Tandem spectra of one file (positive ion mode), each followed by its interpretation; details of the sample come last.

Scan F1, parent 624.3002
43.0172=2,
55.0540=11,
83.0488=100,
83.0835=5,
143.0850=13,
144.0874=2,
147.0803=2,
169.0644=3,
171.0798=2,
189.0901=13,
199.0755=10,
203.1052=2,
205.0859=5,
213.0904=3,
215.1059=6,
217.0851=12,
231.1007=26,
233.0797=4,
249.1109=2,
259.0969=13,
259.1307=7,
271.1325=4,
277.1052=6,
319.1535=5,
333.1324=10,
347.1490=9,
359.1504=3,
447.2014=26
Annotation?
Ion C31H46NO12+, likely [M+NH4]+ of C31H42O12; structure open. Confidence 0.98. RT = 3.1 min.
Peaks: 55.0540: C4H7+; 83.0488: C5H7O+; 143.0850: C11H11+; 189.0901: C12H13O2+; 199.0755: C13H11O2+; 205.0859: C12H13O3+; 215.1059: C14H15O2+; 217.0851: C13H13O3+; 231.1007: C14H15O3+; 233.0797: C13H13O4+; 259.0969: C15H15O4+; 259.1307: C16H19O3+; 277.1052: C15H17O5+; 319.1535: C18H23O5+; 333.1324: C18H21O6+; 347.1490: C19H23O6+; 447.2014: C24H31O8+

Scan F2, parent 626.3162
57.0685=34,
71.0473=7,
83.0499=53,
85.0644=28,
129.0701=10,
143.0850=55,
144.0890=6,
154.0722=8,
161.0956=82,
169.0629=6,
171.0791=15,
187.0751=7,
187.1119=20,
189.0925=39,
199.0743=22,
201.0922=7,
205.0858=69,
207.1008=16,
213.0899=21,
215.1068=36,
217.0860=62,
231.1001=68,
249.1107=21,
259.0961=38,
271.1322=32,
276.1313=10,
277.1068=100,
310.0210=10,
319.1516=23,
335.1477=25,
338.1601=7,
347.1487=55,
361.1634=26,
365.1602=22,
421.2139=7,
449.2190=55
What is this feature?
Ion C31H48NO12+, likely [M+NH4]+ of C31H44O12; structure open. Confidence 0.93. RT = 3.2 min.
Peaks: 57.0685: C4H9+; 83.0499: C5H7O+; 85.0644: C5H9O+; 129.0701: C10H9+; 143.0850: C11H11+; 161.0956: C11H13O+; 171.0791: C12H11O+; 187.0751: C12H11O2+; 187.1119: C13H15O+; 199.0743: C13H11O2+; 205.0858: C12H13O3+; 207.1008: C12H15O3+; 213.0899: C14H13O2+; 215.1068: C14H15O2+; 217.0860: C13H13O3+; 231.1001: C14H15O3+; 249.1107: C14H17O4+; 259.0961: C15H15O4+; 271.1322: C17H19O3+; 277.1068: C15H17O5+; 319.1516: C18H23O5+; 335.1477: C18H23O6+; 338.1601: C17H24NO6+; 347.1487: C19H23O6+; 361.1634: C20H25O6+; 365.1602: C19H25O7+; 449.2190: C24H33O8+
Ranked candidates for C31H44O12 [M+NH4]+: CC=C(C)C(=O)OC1C(C)=C2C(C1OC(=O)CC(C)C)C(C)(OC(C)=O)CC(OC(=O)CCC)C1(O)C2OC(=O)C1(C)O 0.17; CC=C(C)C(=O)OC1C(C)=C2C(C1OC(=O)CCCC)C(C)(OC(C)=O)CC(OC(=O)CCC)C1(O)C2OC(=O)C1(C)O 0.06; none of these 0.77

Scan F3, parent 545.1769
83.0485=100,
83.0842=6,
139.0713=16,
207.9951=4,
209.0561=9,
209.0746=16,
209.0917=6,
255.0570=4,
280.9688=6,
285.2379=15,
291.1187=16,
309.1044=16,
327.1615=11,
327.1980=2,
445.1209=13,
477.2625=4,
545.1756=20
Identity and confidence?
Ion C26H34KO10+, likely [M+K]+ of C26H34O10; structure open. Another ion of the same compound would help confirm this. Confidence 0.91. RT = 3.3 min.
Peaks: 83.0485: C5H7O+; 83.0842: C6H11+; 209.0561: C9H14KO3+; 209.0917: C10H18KO2+; 255.0570: C17H12K+; 280.9688: C9H6KO8+; 291.1187: C11H24KO6+; 545.1756: precursor

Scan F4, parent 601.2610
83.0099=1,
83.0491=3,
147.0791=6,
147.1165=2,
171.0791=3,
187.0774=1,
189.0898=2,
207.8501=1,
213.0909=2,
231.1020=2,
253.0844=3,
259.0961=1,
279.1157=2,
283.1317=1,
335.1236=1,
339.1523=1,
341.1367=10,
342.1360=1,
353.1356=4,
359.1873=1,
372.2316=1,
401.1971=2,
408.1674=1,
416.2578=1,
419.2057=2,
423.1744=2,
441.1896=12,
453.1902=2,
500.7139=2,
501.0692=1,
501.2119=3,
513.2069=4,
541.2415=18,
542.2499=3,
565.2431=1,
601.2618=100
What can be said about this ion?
Ion C30H42NaO11+, likely [M+Na]+ of C30H42O11; structure open. Confidence 0.94. RT = 3.4 min.
Peaks: 83.0099: C2H4NaO2+; 83.0491: C5H7O+; 147.0791: C10H11O+; 147.1165: C11H15+; 171.0791: C12H11O+; 189.0898: C12H13O2+; 213.0909: C14H13O2+; 231.1020: C14H15O3+; 259.0961: C15H15O4+; 335.1236: C19H20NaO4+; 401.1971: C23H29O6+; 423.1744: C23H28NaO6+; 453.1902: C24H30NaO7+; 501.2119: C27H33O9+; 601.2618: precursor

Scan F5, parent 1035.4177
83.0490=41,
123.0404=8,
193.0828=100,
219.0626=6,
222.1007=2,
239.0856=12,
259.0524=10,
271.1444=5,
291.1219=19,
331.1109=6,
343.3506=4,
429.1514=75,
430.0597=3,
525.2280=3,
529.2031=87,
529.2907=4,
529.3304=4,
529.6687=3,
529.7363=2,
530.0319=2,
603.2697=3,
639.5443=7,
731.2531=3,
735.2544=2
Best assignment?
Composition C52H68NaO20+; not identified further. Likely class: Benzodioxoles. Confidence 0.93. RT = 3.4 min.
Peaks: 83.0490: C5H7O+; 123.0404: C5H8NaO2+; 193.0828: C9H14NaO3+; 219.0626: C10H12NaO4+; 239.0856: C19H11+; 291.1219: C16H19O5+; 331.1109: C25H15O+

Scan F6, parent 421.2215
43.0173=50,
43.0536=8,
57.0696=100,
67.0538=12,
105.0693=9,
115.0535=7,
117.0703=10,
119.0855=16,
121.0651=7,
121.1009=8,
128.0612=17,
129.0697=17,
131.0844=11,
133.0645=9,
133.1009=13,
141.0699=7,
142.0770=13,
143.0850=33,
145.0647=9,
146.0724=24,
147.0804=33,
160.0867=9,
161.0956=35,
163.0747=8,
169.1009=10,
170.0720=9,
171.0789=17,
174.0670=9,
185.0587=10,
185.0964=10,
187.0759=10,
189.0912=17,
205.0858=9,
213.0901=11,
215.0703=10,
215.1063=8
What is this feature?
Composition C23H33O7+; not identified further. Possibly formed in the source. Confidence 0.94. RT = 3.4 min.
Peaks: 43.0173: C2H3O+; 43.0536: C3H7+; 57.0696: C4H9+; 67.0538: C5H7+; 105.0693: C8H9+; 115.0535: C9H7+; 117.0703: C9H9+; 119.0855: C9H11+; 121.0651: C8H9O+; 121.1009: C9H13+; 128.0612: C10H8+•; 129.0697: C10H9+; 131.0844: C10H11+; 133.0645: C9H9O+; 133.1009: C10H13+; 141.0699: C11H9+; 142.0770: C11H10+•; 143.0850: C11H11+; 145.0647: C10H9O+; 146.0724: C10H10O+•; 147.0804: C10H11O+; 161.0956: C11H13O+; 163.0747: C10H11O2+; 169.1009: C13H13+; 171.0789: C12H11O+; 185.0587: C12H9O2+; 185.0964: C13H13O+; 187.0759: C12H11O2+; 189.0912: C12H13O2+; 205.0858: C12H13O3+; 213.0901: C14H13O2+; 215.0703: C13H11O3+; 215.1063: C14H15O2+

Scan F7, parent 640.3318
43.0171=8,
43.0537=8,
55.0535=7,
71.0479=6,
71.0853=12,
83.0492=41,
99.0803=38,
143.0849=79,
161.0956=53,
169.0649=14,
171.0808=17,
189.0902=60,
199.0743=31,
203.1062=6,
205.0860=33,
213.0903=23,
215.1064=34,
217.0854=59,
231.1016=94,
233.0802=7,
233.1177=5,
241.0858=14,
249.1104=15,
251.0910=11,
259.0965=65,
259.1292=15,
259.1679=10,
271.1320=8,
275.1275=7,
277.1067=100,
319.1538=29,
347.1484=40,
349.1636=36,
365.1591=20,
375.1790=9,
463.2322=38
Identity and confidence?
Ion C32H50NO12+, likely [M+NH4]+ of C32H46O12; structure open. Likely class: Carboxylic acids and derivatives. Confidence 0.97. RT = 3.6 min.
Peaks: 43.0171: C2H3O+; 43.0537: C3H7+; 55.0535: C4H7+; 71.0479: C4H7O+; 71.0853: C5H11+; 83.0492: C5H7O+; 99.0803: C6H11O+; 143.0849: C11H11+; 161.0956: C11H13O+; 169.0649: C12H9O+; 171.0808: C12H11O+; 189.0902: C12H13O2+; 199.0743: C13H11O2+; 203.1062: C13H15O2+; 205.0860: C12H13O3+; 213.0903: C14H13O2+; 215.1064: C14H15O2+; 217.0854: C13H13O3+; 231.1016: C14H15O3+; 233.0802: C13H13O4+; 233.1177: C14H17O3+; 241.0858: C15H13O3+; 249.1104: C14H17O4+; 251.0910: C13H15O5+; 259.0965: C15H15O4+; 259.1679: C17H23O2+; 271.1320: C17H19O3+; 275.1275: C16H19O4+; 277.1067: C15H17O5+; 319.1538: C18H23O5+; 347.1484: C19H23O6+; 349.1636: C19H25O6+; 365.1591: C19H25O7+; 375.1790: C21H27O6+; 463.2322: C25H35O8+
Ranked candidates for C32H46O12 [M+NH4]+: thapsigargicin, CC=C(C)C(=O)OC1C(C)=C2C(C1OC(=O)CCCCC)C(C)(OC(C)=O)CC(OC(=O)CCC)C1(O)C2OC(=O)C1(C)O 0.43; CC=C(C)C(=O)OC1C(C)=C2C(C1OC(=O)CCCC)C(C)(OC(C)=O)CC(OC(=O)C(C)CC)C1(O)C2OC(=O)C1(C)O 0.07; none of these 0.50

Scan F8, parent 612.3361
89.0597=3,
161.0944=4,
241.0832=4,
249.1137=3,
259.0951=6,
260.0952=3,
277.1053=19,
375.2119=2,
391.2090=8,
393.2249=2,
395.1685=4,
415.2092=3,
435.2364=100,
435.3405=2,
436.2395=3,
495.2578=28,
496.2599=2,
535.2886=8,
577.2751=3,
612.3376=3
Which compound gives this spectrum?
Ion C31H50NO11+, likely [M+NH4]+ of C31H46O11; structure open. Likely class: Carboxylic acids and derivatives. Confidence 0.97. RT = 3.7 min.
Peaks: 259.0951: C15H15O4+; 277.1053: C15H17O5+; 391.2090: C22H31O6+; 435.2364: C24H35O7+; 495.2578: C26H39O9+; 535.2886: C29H43O9+; 612.3376: precursor

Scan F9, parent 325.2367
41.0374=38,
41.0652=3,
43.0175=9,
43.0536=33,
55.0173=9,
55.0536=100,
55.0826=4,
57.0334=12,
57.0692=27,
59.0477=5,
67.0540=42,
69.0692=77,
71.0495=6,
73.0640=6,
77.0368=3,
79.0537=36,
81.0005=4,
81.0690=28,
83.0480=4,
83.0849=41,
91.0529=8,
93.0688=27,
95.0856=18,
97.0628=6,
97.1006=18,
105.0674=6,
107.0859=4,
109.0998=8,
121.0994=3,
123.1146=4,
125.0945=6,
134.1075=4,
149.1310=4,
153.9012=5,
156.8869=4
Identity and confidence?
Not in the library, but it fragments like 10-Gingerol (CCCCCCCCCC(O)CC(=O)CCc1ccc(O)c(OC)c1) offset by -26.0157 = -C2H2. That gives C19H32O4 ([M+H]+). The link is tentative. RT = 3.8 min.
Peaks: 41.0374: C3H5+; 43.0536: C3H7+; 55.0173: C3H3O+; 55.0536: C4H7+; 57.0334: C3H5O+; 57.0692: C4H9+; 67.0540: C5H7+; 69.0692: C5H9+; 71.0495: C4H7O+; 79.0537: C6H7+; 81.0690: C6H9+; 83.0480: C5H7O+; 83.0849: C6H11+; 91.0529: C7H7+; 93.0688: C7H9+; 95.0856: C7H11+; 97.1006: C7H13+; 107.0859: C8H11+; 109.0998: C8H13+; 149.1310: C11H17+

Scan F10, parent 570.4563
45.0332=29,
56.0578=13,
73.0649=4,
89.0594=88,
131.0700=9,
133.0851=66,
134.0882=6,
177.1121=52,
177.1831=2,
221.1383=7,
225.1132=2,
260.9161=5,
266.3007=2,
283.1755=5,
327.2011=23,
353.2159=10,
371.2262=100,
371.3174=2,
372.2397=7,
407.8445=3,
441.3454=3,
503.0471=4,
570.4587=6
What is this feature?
Ion C29H64NO9+, likely [M+NH4]+ of C29H60O9; structure open. Likely class: Organooxygen compounds. Confidence 0.92. RT = 3.9 min.
Peaks: 45.0332: C2H5O+; 73.0649: C4H9O+; 89.0594: C4H9O2+; 131.0700: C6H11O3+; 133.0851: C6H13O3+; 177.1121: C8H17O4+; 221.1383: C10H21O5+; 283.1755: C12H27O7+; 327.2011: C14H31O8+; 371.2262: C16H35O9+; 570.4587: precursor
Ranked candidates for C29H60O9 [M+NH4]+: CCCCCCCCCCCC(C)OCCOCCOCCOCCOCCOCCOCCOCCO 0.26; CCCCCCCCCCCCCOCCOCCOCCOCCOCCOCCOCCOCCO 0.14; CCCCCCCCCCC(CC)OCCOCCOCCOCCOCCOCCOCCOCCO (in silico) 0.04; CCCCCCC(CCCCCC)OCCOCCOCCOCCOCCOCCOCCOCCO (in silico) 0.03; none of these 0.53

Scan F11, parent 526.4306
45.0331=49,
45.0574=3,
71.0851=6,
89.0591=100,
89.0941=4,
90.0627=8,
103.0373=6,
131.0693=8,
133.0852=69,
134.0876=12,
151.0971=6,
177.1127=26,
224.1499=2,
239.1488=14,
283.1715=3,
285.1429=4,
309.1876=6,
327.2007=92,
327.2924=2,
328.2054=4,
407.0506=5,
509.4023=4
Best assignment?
Ion C27H60NO8+, likely [M+NH4]+ of C27H56O8; structure open. Likely class: Organooxygen compounds. Confidence 0.95. RT = 3.9 min.
Peaks: 45.0331: C2H5O+; 71.0851: C5H11+; 131.0693: C6H11O3+; 151.0971: C6H15O4+; 239.1488: C10H23O6+; 327.2007: C14H31O8+; 509.4023: C27H57O8+
Ranked candidates for C27H56O8 [M+NH4]+: CCCCCCCCCCCCCOCCOCCOCCOCCOCCOCCOCCO 0.19; CCCCCCCCCCCC(C)OCCOCCOCCOCCOCCOCCOCCO (in silico) 0.10; none of these 0.71

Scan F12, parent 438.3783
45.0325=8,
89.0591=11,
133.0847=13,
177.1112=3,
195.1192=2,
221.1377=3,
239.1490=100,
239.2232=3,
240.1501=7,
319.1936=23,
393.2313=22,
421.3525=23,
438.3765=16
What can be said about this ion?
Ion C23H52NO6+, likely [M+NH4]+ of C23H48O6; structure open. Confidence 0.93. RT = 4.0 min.
Peaks: 45.0325: C2H5O+; 239.1490: C10H23O6+; 421.3525: C23H49O6+; 438.3765: precursor
Ranked candidates for C23H48O6 [M+NH4]+: 2-[2-[2-[2-(2-tridecoxyethoxy)ethoxy]ethoxy]ethoxy]ethanol, CCCCCCCCCCCCCOCCOCCOCCOCCOCCO 0.20; CCCCCCCCCCCC(C)OCCOCCOCCOCCOCCO (in silico) 0.08; CC(C)CC(C)CCCC(C)CCOCCOCCOCCOCCOCCO 0.03; none of these 0.69

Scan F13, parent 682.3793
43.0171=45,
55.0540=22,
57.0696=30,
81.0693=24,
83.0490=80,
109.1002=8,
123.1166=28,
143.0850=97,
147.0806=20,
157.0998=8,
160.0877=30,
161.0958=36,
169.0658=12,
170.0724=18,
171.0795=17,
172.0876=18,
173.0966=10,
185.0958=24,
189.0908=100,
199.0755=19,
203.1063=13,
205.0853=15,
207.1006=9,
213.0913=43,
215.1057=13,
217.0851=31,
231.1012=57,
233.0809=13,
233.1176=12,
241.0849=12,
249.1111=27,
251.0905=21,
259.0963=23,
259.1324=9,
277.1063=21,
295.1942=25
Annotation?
Composition C35H56NO12+; not identified further. Confidence 0.99. RT = 4.5 min.
Peaks: 43.0171: C2H3O+; 55.0540: C4H7+; 57.0696: C4H9+; 81.0693: C6H9+; 83.0490: C5H7O+; 109.1002: C8H13+; 123.1166: C9H15+; 143.0850: C11H11+; 147.0806: C10H11O+; 157.0998: C12H13+; 160.0877: C11H12O+•; 161.0958: C11H13O+; 170.0724: C12H10O+•; 171.0795: C12H11O+; 172.0876: C12H12O+•; 173.0966: C12H13O+; 185.0958: C13H13O+; 189.0908: C12H13O2+; 199.0755: C13H11O2+; 203.1063: C13H15O2+; 205.0853: C12H13O3+; 207.1006: C12H15O3+; 213.0913: C14H13O2+; 215.1057: C14H15O2+; 217.0851: C13H13O3+; 231.1012: C14H15O3+; 233.0809: C13H13O4+; 233.1176: C14H17O3+; 241.0849: C15H13O3+; 249.1111: C14H17O4+; 251.0905: C13H15O5+; 259.0963: C15H15O4+; 259.1324: C16H19O3+; 277.1063: C15H17O5+; 295.1942: C20H25NO+•

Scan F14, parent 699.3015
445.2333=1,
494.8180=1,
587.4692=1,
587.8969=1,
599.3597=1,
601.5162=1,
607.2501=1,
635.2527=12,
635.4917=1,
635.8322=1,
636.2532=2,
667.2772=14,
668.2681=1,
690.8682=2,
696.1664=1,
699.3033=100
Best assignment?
Ion C38H43N4O9+, likely [M+H]+ of C38H42N4O9; structure open. Likely class: Tetrapyrroles and derivatives. Confidence 0.94. RT = 5.1 min.
Peaks: 635.2527: C36H35N4O7+; 667.2772: C37H39N4O8+; 699.3033: precursor
Ranked candidates for C38H42N4O9 [M+H]+: COC(=O)CCC1=C(CC(=O)OC)c2cc3[nH]c(cc4nc(cc5[nH]c(cc1n2)c(CCC(=O)OC)c5CC(=O)OC)C(C)(C)C4=O)c(C)c3C 0.10; COC(=O)CCC1=C(CC(=O)OC)c2cc3[nH]c(cc4nc(cc5[nH]c(cc1n2)c(CCC(=O)OC)c5CC(=O)OC)C(=O)C4(C)C)c(C)c3C 0.08; CCc1c(C)c2cc3[nH]c(cc4nc(c(C(C(=O)OC)C(=O)OC)c5nc(cc1[nH]2)C(C)=C5C(=O)OC)C(CCC(=O)OC)C4C)c(C)c3C=O (in silico) 0.04; none of these 0.78

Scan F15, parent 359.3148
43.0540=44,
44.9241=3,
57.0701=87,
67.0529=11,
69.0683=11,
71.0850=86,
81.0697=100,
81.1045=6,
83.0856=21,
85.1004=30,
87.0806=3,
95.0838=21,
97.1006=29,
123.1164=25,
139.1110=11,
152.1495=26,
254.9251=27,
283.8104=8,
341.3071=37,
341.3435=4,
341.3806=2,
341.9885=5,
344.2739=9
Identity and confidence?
Ion C21H43O4+, likely [M+H]+ of C21H42O4; structure open. Confidence 0.77. RT = 5.2 min.
Peaks: 43.0540: C3H7+; 57.0701: C4H9+; 67.0529: C5H7+; 71.0850: C5H11+; 81.0697: C6H9+; 83.0856: C6H11+; 85.1004: C6H13+; 97.1006: C7H13+; 123.1164: C9H15+; 139.1110: C9H15O+

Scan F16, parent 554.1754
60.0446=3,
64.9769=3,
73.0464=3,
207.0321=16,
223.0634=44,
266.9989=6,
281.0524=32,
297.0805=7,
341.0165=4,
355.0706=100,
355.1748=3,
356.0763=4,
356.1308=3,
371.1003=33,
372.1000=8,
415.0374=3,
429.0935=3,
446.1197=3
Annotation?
Not annotated. RT = 5.4 min

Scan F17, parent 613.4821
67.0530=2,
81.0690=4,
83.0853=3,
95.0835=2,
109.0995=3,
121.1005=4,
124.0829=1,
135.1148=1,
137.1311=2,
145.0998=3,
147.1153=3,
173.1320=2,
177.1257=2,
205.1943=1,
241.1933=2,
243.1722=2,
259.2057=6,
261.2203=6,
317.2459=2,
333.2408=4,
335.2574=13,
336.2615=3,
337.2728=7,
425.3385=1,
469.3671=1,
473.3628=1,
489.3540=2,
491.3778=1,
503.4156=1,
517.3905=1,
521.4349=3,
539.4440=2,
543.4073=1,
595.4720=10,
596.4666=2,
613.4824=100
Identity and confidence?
Composition C39H65O5+; not identified further. Likely class: Glycerolipids. Confidence 1.00. RT = 5.6 min.
Peaks: 67.0530: C5H7+; 81.0690: C6H9+; 83.0853: C6H11+; 121.1005: C9H13+; 137.1311: C10H17+; 145.0998: C11H13+; 147.1153: C11H15+; 173.1320: C13H17+; 177.1257: C12H17O+; 205.1943: C15H25+; 241.1933: C18H25+; 243.1722: C17H23O+; 259.2057: C18H27O+; 261.2203: C18H29O+; 317.2459: C21H33O2+; 333.2408: C21H33O3+; 335.2574: C21H35O3+; 337.2728: C21H37O3+; 425.3385: C29H45O2+; 469.3671: C31H49O3+; 473.3628: C30H49O4+; 489.3540: C30H49O5+; 517.3905: C32H53O5+; 521.4349: C36H57O2+; 539.4440: C36H59O3+; 595.4720: C39H63O4+; 613.4824: precursor

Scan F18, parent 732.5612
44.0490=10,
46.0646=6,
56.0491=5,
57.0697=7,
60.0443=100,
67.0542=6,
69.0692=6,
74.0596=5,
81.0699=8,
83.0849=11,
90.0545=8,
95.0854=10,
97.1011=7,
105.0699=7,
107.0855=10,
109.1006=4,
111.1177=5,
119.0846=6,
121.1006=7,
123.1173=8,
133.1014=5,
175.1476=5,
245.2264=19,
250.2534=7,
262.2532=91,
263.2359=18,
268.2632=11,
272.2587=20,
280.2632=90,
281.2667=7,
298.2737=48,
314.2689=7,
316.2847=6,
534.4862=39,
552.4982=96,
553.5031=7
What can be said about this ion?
Ion C40H78NO10+, likely [M+H]+ of C40H77NO10; structure open. Likely class: Sphingolipids. Confidence 0.96. RT = 5.7 min.
Peaks: 44.0490: C2H6N+; 46.0646: C2H8N+; 56.0491: C3H6N+; 57.0697: C4H9+; 60.0443: C2H6NO+; 67.0542: C5H7+; 69.0692: C5H9+; 74.0596: C3H8NO+; 81.0699: C6H9+; 83.0849: C6H11+; 90.0545: C3H8NO2+; 95.0854: C7H11+; 97.1011: C7H13+; 105.0699: C8H9+; 107.0855: C8H11+; 109.1006: C8H13+; 111.1177: C8H15+; 119.0846: C9H11+; 121.1006: C9H13+; 123.1173: C9H15+; 133.1014: C10H13+; 175.1476: C13H19+; 245.2264: C18H29+; 250.2534: C17H32N+; 262.2532: C18H32N+; 263.2359: C18H31O+; 268.2632: C17H34NO+; 272.2587: C16H34NO2+; 280.2632: C18H34NO+; 298.2737: C18H36NO2+; 314.2689: C18H36NO3+; 316.2847: C18H38NO3+; 534.4862: C34H64NO3+; 552.4982: C34H66NO4+

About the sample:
Source: Thapsia garganica
Preparation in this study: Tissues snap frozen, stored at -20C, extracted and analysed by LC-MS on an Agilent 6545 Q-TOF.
Study: Thapsia Chemical Defense
